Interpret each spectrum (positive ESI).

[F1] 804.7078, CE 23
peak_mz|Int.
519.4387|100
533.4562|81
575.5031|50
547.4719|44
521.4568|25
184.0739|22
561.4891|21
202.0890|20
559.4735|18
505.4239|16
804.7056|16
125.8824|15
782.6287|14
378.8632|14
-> triacylglycerol; TG 47:3; C50H90O6; [M+NH4]+. Only the total of carbons and double bonds is known. tR 11.0 min.

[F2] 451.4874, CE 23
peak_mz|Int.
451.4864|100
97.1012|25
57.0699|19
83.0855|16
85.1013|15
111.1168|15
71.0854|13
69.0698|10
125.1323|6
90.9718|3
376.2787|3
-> Fragment formulas: 97.1012 C7H13+, 57.0699 C4H9+. Ion C31H63O+, likely [M+H]+ of C31H62O; structure open. tR 10.9 min.
Ranked candidates for C31H62O [M+H]+: hentriacontan-6-one, CCCCCCCCCCCCCCCCCCCCCCCCCC(=O)CCCCC, p=6%; hentriacontan-8-one, CCCCCCCCCCCCCCCCCCCCCCCC(=O)CCCCCCC, p=5%; none of these, p=89%

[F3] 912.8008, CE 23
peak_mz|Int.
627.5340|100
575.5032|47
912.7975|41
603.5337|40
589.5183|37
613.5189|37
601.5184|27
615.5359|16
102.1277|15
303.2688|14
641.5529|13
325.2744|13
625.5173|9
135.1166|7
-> Ion formula C58H106NO6+; adduct and structure open. Class: Glycerolipids. tR 12.1 min.

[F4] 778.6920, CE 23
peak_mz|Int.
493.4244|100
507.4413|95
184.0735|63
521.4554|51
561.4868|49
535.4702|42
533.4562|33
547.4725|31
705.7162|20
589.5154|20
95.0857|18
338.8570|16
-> Peaks explained: 521.4554 C33H61O4+, 507.4413 C32H59O4+, 493.4244 C31H57O4+. Level 3: TG 45:2 | C48H88O6 | [M+NH4]+. tR 10.8 min.

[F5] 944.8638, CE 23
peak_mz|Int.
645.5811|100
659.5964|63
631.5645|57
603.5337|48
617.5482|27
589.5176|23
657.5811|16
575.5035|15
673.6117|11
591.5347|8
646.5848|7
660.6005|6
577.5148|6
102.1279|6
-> Fragments: 659.5964 C43H79O4+, 645.5811 C42H77O4+. Ion formula C60H114NO6+; adduct and structure open. Class: Glycerolipids. tR 13.0 min.

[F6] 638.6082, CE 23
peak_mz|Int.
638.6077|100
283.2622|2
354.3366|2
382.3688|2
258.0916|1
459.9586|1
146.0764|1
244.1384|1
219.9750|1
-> Peaks explained: 382.3688 C24H48NO2+, 354.3366 C22H44NO2+, 283.2622 C18H35O2+. Ion formula C40H80NO4+; adduct and structure open. tR 10.1 min.
Ranked candidates for C40H79NO4 [M+H]+: [2-(dimethylamino)-1-octadecanoyloxyethyl] octadecanoate, CCCCCCCCCCCCCCCCCC(=O)OC(CN(C)C)OC(=O)CCCCCCCCCCCCCCCCC, p=9%; [1-(dimethylamino)-1-octadecanoyloxyethyl] octadecanoate, CCCCCCCCCCCCCCCCCC(=O)OC(C)(OC(=O)CCCCCCCCCCCCCCCCC)N(C)C, p=3%; none of these, p=88%

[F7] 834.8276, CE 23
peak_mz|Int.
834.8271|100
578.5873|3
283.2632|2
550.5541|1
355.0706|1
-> Fragments: 578.5873 C38H76NO2+, 283.2632 C18H35O2+. Ion formula C54H108NO4+; adduct and structure open. tR 13.3 min.
Ranked candidates for C54H107NO4 [M+H]+: CCCCCCCCC(CCCCCC)C(=O)OCCCCCCCCCC(CCCCCCCCCOC(=O)C(CCCCCC)CCCCCCCC)CN(C)C, p=28%; CCCCCCCCCCCCCCCCCC(=O)NC(COC(=O)CCCCCCCCCCCCCCCCC)C(O)CCCCCCCCCCCCCCC, p=10%; CCCCCC(CCCCC)CCCCCCCCCCCC(CCCCCCCCCC(=O)OCCC(CCCCC)CCCCC)OC(=O)CCCN(C)C(C)C, p=4%; none of these, p=58%

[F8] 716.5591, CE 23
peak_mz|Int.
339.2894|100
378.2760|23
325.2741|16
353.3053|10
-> Peaks explained: 378.2760 C19H41NO4P+, 353.3053 C22H41O3+, 339.2894 C21H39O3+, 325.2741 C20H37O3+. Ion C40H79NO7P+, likely [M+H]+ of C40H78NO7P; structure open. Class: Glycerophospholipids. tR 10.6 min.

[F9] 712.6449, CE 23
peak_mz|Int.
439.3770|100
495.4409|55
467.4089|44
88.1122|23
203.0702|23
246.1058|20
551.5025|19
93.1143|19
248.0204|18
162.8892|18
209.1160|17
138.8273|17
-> Fragments: 495.4409 C31H59O4+, 467.4089 C29H55O4+, 439.3770 C27H51O4+. Ion formula C43H86NO6+; adduct and structure open. Class: Glycerolipids. tR 10.4 min.

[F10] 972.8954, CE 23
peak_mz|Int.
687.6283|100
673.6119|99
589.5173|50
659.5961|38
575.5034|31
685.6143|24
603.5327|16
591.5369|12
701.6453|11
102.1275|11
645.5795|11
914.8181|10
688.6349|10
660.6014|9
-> Fragment formulas: 687.6283 C45H83O4+, 685.6143 C45H81O4+, 673.6119 C44H81O4+, 659.5961 C43H79O4+, 589.5173 C38H69O4+, 575.5034 C37H67O4+. Ion formula C62H118NO6+; adduct and structure open. Class: Glycerolipids. tR 13.4 min.

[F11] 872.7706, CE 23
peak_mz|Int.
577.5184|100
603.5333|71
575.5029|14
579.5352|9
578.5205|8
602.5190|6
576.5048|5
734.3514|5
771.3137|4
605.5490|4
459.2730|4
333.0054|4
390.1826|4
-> Main product ions: 603.5333 C39H71O4+, 579.5352 C37H71O4+, 577.5184 C37H69O4+, 575.5029 C37H67O4+. Ion formula probably C55H102NO6+. tR 13.4 min.

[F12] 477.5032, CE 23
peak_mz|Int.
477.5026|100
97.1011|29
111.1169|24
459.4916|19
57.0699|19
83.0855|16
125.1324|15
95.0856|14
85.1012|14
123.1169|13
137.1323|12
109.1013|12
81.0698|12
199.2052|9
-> Fragment formulas: 111.1169 C8H15+, 97.1011 C7H13+. Ion formula probably C33H65O+. tR 10.0 min.

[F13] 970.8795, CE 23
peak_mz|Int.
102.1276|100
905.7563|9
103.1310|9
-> Ion formula C62H116NO6+; adduct and structure open. Class: Glycerolipids. tR 12.2 min.

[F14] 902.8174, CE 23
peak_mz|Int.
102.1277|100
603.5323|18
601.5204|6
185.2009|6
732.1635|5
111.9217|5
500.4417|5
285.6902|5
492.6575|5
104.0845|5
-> Ion formula C57H108NO6+; adduct and structure open. tR 11.3 min.

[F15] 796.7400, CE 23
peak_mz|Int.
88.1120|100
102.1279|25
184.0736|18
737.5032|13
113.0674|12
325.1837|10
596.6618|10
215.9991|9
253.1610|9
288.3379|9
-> Ion formula C49H98NO6+; adduct and structure open. tR 10.3 min.

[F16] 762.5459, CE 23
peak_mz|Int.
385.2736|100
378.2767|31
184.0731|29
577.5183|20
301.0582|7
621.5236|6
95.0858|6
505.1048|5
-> Fragments: 385.2736 C25H37O3+, 378.2767 C19H41NO4P+, 184.0731 C5H15NO4P+. Ion formula C44H77NO7P+; adduct and structure open. Class: Glycerophospholipids. tR 10.2 min.

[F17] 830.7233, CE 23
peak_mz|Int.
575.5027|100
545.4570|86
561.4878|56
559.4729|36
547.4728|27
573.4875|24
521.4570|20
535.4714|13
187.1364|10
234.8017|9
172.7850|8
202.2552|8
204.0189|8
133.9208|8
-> Peaks explained: 575.5027 C37H67O4+, 573.4875 C37H65O4+, 561.4878 C36H65O4+, 559.4729 C36H63O4+, 547.4728 C35H63O4+, 545.4570 C35H61O4+. [M+NH4]+ of TG 49:4, C52H92O6 (rule-based lipid annotation). Sum composition; the individual chains are not resolved. tR 11.2 min.

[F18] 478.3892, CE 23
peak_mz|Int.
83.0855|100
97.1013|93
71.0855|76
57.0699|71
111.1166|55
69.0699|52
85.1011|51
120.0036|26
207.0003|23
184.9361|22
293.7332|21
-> Main product ions: 97.1013 C7H13+, 83.0855 C6H11+. Ion formula probably C29H52NO4+. tR 10.5 min.

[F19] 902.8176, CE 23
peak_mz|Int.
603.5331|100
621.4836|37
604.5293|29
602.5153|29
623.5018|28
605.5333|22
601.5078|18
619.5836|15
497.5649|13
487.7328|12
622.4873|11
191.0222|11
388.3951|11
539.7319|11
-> Fragment formulas: 604.5293 C38H70NO4+, 603.5331 C39H71O4+, 602.5153 C38H68NO4+. Ion formula C57H108NO6+; adduct and structure open. tR 11.8 min.

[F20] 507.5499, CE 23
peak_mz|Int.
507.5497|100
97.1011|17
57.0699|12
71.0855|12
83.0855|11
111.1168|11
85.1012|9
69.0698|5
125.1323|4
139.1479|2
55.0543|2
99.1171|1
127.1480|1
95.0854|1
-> Assigned ions: 97.1011 C7H13+, 83.0855 C6H11+, 71.0855 C5H11+, 57.0699 C4H9+. Ion formula probably C35H71O+. tR 11.0 min.
Ranked candidates for C35H70O [M+H]+: 6-pentatriacontanone, CCCCCCCCCCCCCCCCCCCCCCCCCCCCCC(=O)CCCCC, p=5%; 18-pentatriacontanone, CCCCCCCCCCCCCCCCCC(=O)CCCCCCCCCCCCCCCCC, p=4%; pentatriacontan-16-one, CCCCCCCCCCCCCCCCCCCC(=O)CCCCCCCCCCCCCCC, p=4%; pentatriacontan-8-one, CCCCCCCCCCCCCCCCCCCCCCCCCCCC(=O)CCCCCCC, p=4%; none of these, p=83%

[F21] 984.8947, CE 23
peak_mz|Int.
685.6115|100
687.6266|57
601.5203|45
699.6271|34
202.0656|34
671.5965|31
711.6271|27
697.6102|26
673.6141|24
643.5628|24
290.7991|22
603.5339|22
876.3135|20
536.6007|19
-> Fragment formulas: 699.6271 C46H83O4+, 687.6266 C45H83O4+, 685.6115 C45H81O4+, 601.5203 C39H69O4+. Ion formula C63H118NO6+; adduct and structure open. Class: Glycerolipids. tR 13.3 min.

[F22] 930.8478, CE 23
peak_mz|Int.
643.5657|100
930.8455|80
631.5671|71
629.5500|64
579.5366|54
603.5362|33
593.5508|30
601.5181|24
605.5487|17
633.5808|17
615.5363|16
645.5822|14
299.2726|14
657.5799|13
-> Ion formula C59H112NO6+; adduct and structure open. tR 13.0 min.

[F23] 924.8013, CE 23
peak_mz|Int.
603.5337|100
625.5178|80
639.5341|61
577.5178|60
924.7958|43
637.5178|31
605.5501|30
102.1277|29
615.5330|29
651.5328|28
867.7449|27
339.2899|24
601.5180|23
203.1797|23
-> Peaks explained: 639.5341 C42H71O4+, 637.5178 C42H69O4+, 625.5178 C41H69O4+, 605.5501 C39H73O4+, 603.5337 C39H71O4+, 577.5178 C37H69O4+. Ion formula C59H106NO6+; adduct and structure open. Class: Glycerolipids. tR 12.2 min.

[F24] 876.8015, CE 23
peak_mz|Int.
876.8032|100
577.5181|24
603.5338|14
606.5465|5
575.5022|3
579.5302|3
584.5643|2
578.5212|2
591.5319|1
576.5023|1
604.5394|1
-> Main product ions: 603.5338 C39H71O4+, 577.5181 C37H69O4+. Ion formula C55H106NO6+; adduct and structure open. Class: Glycerolipids. tR 12.8 min.

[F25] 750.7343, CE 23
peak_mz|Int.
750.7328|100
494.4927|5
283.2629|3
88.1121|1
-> Ion formula C48H96NO4+; adduct and structure open. tR 12.0 min.

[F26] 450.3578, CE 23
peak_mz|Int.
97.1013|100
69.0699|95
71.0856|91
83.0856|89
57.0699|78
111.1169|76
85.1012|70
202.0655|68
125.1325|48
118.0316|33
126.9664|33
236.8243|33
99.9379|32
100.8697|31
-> Main product ions: 97.1013 C7H13+, 83.0856 C6H11+, 71.0856 C5H11+, 69.0699 C5H9+. Ion formula probably C27H48NO4+. tR 10.0 min.

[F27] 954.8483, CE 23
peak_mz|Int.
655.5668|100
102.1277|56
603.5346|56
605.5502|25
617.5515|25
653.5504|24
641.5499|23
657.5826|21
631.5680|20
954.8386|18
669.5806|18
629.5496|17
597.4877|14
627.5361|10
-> Fragment formulas: 655.5668 C43H75O4+, 603.5346 C39H71O4+. Ion formula C61H112NO6+; adduct and structure open. Class: Glycerolipids. tR 12.7 min.

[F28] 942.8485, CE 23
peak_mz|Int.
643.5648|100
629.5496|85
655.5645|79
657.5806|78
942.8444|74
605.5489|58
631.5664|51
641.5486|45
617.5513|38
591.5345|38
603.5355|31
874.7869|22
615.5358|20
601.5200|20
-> Main product ions: 643.5648 C42H75O4+, 629.5496 C41H73O4+. Ion formula C60H112NO6+; adduct and structure open. Class: Glycerolipids. tR 12.8 min.

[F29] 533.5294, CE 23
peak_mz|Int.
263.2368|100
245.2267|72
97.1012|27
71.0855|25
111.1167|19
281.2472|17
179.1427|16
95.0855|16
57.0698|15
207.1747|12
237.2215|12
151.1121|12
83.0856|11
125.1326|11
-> Ion formula probably C36H69O2+. tR 10.7 min.

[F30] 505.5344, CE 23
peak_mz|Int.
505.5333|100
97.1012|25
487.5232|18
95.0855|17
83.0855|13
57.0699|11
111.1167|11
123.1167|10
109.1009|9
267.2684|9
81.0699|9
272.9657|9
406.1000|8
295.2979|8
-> Assigned ions: 487.5232 C35H67+, 97.1012 C7H13+, 95.0855 C7H11+. Ion formula probably C35H69O+. tR 10.6 min.
Ranked candidates for C35H70O2 [M+H-H2O]+: ethyl tritriacontanoate, CCCCCCCCCCCCCCCCCCCCCCCCCCCCCCCCC(=O)OCC, p=12%; none of these, p=88%

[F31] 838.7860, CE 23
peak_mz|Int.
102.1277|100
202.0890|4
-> Ion formula C52H104NO6+; adduct and structure open. tR 10.8 min.

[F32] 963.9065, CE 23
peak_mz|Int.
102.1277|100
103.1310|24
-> Ion formula C60H119N2O6+; adduct and structure open. This ion alone may not settle the call. tR 12.3 min.

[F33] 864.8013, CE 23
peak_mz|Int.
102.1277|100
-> Ion formula C54H106NO6+; adduct and structure open. tR 11.2 min.

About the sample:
Organism or sample type: Homo sapiens
Instrument: Thermo Orbitrap Exploris 240
Sample metadata: strain: HFF-hTERT fibroblasts; time: 72 hours post infection; material: cultured fibroblast cells; treatment: HCMV infection (TB40/E-GFP); chromatography: Reversed phase; Phenomenex Kinetex C18 (100 x 2.1mm,2.6um)
Project: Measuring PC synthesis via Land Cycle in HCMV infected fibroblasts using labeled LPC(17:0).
